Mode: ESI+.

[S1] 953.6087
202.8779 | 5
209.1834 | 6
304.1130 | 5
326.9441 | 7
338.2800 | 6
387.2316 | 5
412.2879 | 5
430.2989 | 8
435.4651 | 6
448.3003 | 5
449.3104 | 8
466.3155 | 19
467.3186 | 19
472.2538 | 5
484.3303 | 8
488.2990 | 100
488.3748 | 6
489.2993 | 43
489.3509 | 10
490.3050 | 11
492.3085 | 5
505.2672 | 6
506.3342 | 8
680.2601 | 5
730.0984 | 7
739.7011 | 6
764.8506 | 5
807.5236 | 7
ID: Fragment formulas: 488.3748 C30H50NO4+, 467.3186 C23H47O9+, 435.4651 C29H59N2+, 338.2800 C22H37NNa+. Ion formula C52H86N2NaO12+; adduct and structure open. Likely class: Steroids and steroid derivatives. Estimated probability 1.00. Elutes at 5.0 min.

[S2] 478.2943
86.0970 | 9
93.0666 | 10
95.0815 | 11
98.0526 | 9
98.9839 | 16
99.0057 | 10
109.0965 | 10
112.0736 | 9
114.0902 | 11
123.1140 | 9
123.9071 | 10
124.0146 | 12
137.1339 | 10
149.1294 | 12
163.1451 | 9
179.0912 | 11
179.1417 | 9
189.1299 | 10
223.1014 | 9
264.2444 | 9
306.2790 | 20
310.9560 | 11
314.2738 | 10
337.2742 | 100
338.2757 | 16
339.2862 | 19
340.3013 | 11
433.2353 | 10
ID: Fragment formulas: 433.2353 C21H38O7P+, 337.2742 C21H37O3+, 306.2790 C20H36NO+, 124.0146 C2H7NO3P+, 114.0902 C6H12NO+, 98.9839 H4O4P+. lysophosphatidylethanolamine; LPE 18:2; C23H44NO7P; [M+H]+. Double-bond position and branching are not determined. Elutes at 6.5 min.

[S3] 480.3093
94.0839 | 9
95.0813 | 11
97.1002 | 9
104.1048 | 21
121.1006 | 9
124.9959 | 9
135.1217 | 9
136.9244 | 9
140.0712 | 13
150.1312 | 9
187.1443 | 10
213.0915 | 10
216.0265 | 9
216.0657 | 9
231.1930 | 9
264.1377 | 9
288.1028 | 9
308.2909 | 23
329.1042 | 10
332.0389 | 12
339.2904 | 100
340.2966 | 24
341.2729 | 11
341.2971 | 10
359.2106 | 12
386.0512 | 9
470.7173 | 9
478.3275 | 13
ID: Assigned ions: 339.2904 C21H39O3+, 213.0915 C14H13O2+, 140.0712 C7H10NO2+. Lipid: LPE 18:1 (C23H46NO7P, [M+H]+). The chain is known only by its carbons and double bonds. Elutes at 6.8 min.

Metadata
Study organism: Pseudomonas aeruginosa group
MS platform: maXis
This injection: material: sputum culture in artificial CF medium; setting: pH 8.5; health: cystic fibrosis
Study: WinCF pH Experiments
Keywords: cystic fibrosis
